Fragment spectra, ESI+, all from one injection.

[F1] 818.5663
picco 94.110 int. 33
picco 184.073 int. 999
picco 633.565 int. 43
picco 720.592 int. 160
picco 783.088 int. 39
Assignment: The ion is C45H82NNaO8P+. Another ion of the same compound would help confirm this.

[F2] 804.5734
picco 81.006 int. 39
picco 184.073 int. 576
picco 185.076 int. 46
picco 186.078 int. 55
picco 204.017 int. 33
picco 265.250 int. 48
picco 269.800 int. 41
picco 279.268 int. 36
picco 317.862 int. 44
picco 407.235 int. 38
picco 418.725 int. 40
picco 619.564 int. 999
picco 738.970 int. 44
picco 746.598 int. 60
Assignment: [M+H]+ of PS 37:1, C43H82NO10P (rule-based lipid annotation). Only the total of carbons and double bonds is known.

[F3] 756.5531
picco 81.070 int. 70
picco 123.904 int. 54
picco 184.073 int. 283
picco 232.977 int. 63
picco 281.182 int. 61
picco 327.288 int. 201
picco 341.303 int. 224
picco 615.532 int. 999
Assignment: Assigned ions: 615.532 C40H71O4+, 184.073 C5H15NO4P+. The ion is C42H79NO8P+. Class: Glycerophospholipids.

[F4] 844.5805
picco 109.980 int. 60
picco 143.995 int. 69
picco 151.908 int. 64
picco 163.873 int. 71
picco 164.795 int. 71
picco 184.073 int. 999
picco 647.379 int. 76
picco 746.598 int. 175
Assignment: Level 4: C49H83NO8P+.

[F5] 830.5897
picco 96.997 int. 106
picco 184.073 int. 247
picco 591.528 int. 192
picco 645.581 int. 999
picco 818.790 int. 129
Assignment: [M+H]+ of PS 39:2, C45H84NO10P (rule-based lipid annotation). Sum composition; the individual chains are not resolved.

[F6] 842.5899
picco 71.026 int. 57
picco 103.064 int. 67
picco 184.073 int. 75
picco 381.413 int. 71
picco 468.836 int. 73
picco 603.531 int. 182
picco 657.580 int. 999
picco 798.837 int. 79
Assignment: Fragments: 657.580 C43H77O4+, 603.531 C39H71O4+. phosphatidylserine; PS 40:3; C46H84NO10P; [M+H]+. Only the total of carbons and double bonds is known.

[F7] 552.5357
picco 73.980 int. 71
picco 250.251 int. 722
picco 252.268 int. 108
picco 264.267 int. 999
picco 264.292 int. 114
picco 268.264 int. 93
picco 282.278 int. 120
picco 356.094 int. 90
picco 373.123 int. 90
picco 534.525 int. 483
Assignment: Fragment formulas: 534.525 C35H68NO2+, 282.278 C18H36NO+, 264.267 C18H34N+, 252.268 C17H34N+, 250.251 C17H32N+. Level 3: Cer 35:1;O2 | C35H69NO3 | [M+H]+. Sum composition; the individual chains are not resolved.

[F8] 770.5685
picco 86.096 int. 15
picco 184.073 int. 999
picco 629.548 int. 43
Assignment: Fragments: 629.548 C41H73O4+, 184.073 C5H15NO4P+. Tentative composition C43H81NO8P+.

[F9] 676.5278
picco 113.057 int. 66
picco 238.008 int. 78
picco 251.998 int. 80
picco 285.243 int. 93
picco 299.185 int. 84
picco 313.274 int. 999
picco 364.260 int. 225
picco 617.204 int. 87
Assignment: C37H75NO7P+; most likely C37H74NO7P as [M+H]+. No structure assigned.

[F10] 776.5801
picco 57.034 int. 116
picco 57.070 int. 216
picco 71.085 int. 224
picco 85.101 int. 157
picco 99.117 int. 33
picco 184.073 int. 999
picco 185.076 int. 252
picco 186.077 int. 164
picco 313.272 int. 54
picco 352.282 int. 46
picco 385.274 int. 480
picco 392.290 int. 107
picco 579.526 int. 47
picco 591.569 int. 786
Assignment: C42H83NO9P+; most likely C42H82NO9P as [M+H]+. No structure assigned.

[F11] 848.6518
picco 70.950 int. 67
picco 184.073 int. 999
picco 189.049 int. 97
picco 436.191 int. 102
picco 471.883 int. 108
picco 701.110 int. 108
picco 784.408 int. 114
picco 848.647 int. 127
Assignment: [M+H]+ of PC O-42:6, C50H90NO7P (rule-based lipid annotation). Only the total of carbons and double bonds is known.

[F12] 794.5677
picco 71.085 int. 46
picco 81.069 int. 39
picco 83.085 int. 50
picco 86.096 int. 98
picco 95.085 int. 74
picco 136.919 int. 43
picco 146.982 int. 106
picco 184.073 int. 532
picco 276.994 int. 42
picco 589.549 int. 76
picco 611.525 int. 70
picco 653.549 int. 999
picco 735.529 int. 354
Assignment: Main product ions: 735.529 C43H76O7P+, 184.073 C5H15NO4P+, 95.085 C7H11+, 86.096 C5H12N+, 83.085 C6H11+, 71.085 C5H11+. The ion is C45H81NO8P+. Class: Glycerophospholipids.

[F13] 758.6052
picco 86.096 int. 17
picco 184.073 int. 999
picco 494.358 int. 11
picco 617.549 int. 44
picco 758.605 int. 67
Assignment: C43H85NO7P+; most likely C43H84NO7P as [M+H]+. No structure assigned. Class: Glycerophospholipids.

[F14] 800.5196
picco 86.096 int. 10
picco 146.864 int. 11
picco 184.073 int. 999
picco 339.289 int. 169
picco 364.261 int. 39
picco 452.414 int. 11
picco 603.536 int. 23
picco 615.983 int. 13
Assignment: phosphatidylcholine; PC 38:9; C46H74NO8P; [M+H]+.

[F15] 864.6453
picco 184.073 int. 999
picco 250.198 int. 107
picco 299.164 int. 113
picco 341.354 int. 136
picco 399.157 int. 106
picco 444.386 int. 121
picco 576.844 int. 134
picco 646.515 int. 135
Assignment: phosphatidylcholine; PC 42:5; C50H90NO8P; [M+H]+. Only the total of carbons and double bonds is known.

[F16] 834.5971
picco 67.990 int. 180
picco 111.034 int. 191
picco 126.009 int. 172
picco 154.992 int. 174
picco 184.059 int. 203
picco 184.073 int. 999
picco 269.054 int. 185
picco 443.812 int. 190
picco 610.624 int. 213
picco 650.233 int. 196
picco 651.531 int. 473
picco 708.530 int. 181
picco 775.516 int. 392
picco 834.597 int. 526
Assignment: The ion is C46H86NNaO8P+. Class: Glycerophospholipids. Another ion of the same compound would help confirm this.

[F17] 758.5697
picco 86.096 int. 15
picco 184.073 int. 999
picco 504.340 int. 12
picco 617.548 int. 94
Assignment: The ion is C42H81NO8P+. Class: Glycerophospholipids.

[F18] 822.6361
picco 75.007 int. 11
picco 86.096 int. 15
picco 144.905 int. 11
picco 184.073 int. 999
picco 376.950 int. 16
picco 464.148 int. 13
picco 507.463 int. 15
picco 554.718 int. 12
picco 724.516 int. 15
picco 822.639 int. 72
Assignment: ether phosphatidylcholine; PC O-40:5; C48H88NO7P; [M+H]+.

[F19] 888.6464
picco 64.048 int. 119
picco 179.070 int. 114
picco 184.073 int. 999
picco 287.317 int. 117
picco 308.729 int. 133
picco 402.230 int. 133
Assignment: PC 44:7, C52H90NO8P, [M+H]+; phosphatidylcholine by its class-specific fragments. Sum composition; the individual chains are not resolved.

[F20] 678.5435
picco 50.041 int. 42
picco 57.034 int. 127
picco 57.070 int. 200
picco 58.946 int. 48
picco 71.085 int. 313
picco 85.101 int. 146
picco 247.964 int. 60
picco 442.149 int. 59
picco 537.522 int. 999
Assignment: The ion is C37H77NO7P+. Class: Glycerophospholipids.

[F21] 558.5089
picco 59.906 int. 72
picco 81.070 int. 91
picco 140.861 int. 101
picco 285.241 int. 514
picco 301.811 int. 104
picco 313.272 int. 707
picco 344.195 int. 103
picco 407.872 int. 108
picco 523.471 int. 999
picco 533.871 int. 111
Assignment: Peaks explained: 523.471 C33H63O4+, 313.272 C19H37O3+, 285.241 C17H33O3+, 81.070 C6H9+. Level 3: DG 14:0_16:0 | C33H64O5 | [M+NH4]+. The spectrum gives chain length, not branching or attachment site.

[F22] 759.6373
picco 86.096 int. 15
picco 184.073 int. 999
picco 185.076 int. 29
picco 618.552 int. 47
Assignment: Lipid SM 38:1;O2 (C43H87N2O6P, [M+H]+); chains and positions are not fixed.

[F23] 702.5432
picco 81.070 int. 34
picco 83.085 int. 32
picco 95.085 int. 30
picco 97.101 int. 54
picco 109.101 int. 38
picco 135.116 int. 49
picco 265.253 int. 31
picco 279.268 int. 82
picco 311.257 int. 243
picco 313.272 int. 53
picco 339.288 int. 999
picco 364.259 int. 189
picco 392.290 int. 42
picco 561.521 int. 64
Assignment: Fragment formulas: 364.259 C18H39NO4P+, 339.288 C21H39O3+, 311.257 C19H35O3+. C39H77NO7P+; most likely C39H76NO7P as [M+H]+. No structure assigned.

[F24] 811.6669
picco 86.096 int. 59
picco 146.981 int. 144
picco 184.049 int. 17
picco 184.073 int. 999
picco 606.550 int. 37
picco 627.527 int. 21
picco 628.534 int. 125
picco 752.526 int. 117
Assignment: Lipid SM 42:3;O2 (C47H91N2O6P, [M+H]+); chains and positions are not fixed.

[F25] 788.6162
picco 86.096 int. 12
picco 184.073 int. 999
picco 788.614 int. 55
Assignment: C44H87NO8P+; most likely C44H86NO8P as [M+H]+. No structure assigned.

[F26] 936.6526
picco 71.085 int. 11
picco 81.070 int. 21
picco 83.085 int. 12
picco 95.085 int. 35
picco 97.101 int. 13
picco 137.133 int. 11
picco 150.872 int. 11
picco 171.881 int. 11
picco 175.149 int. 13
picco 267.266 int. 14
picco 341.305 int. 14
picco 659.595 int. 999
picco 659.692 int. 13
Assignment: Lipid: PI 40:2 (C49H91O13P, [M+NH4]+). Only the total of carbons and double bonds is known.

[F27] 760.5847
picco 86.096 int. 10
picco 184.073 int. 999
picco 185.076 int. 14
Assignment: C42H83NO8P+; most likely C42H82NO8P as [M+H]+. No structure assigned. Class: Glycerophospholipids.

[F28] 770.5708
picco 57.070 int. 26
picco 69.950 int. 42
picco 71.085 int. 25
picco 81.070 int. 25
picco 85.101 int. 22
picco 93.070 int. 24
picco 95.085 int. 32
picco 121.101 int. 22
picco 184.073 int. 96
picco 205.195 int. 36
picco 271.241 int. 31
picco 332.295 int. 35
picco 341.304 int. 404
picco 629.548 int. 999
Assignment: The ion is C43H81NO8P+.

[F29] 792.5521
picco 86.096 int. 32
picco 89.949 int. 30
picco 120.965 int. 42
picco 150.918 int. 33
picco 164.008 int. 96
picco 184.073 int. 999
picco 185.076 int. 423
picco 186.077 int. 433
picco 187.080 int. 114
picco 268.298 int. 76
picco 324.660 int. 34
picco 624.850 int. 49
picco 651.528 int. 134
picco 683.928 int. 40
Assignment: The ion is C43H80NNaO8P+. Another ion of the same compound would help confirm this.

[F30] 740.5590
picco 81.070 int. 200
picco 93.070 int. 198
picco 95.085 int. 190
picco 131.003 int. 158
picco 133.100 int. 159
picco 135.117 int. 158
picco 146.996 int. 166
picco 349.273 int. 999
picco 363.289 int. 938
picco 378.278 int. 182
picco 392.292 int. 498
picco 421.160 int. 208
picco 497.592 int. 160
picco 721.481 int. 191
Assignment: The ion is C42H79NO7P+.

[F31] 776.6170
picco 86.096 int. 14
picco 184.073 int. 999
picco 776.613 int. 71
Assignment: Lipid PC 35:0 (C43H86NO8P, [M+H]+); chains and positions are not fixed.

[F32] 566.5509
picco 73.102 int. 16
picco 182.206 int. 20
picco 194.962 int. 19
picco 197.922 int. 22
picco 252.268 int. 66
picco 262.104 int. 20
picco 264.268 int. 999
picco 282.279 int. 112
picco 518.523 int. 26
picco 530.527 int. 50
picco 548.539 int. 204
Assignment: Fragments are those of a ceramide. Mass fits Cer 18:1;O2/18:0, C36H71NO3, as [M+H]+. Double-bond positions are not determined.

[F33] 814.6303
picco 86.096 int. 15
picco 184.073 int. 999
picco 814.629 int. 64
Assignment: C46H89NO8P+; most likely C46H88NO8P as [M+H]+. No structure assigned.

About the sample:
Species: Homo sapiens
Instrument: Thermo Q Exactive Orbitrap
Genotype: THEM6 overexpression
Strain: CWR22res
Material: prostate cancer cells
Extract: butanol-methanol 1:1
This injection: condition: CWR22res_T6_OE; chromatography: Reversed phase; Acquity CSH C18 (100 x 2.1mm, 1.7um)
Project: THEM6-mediated lipid remodelling sustains stress resistance in cancer (Part 3)
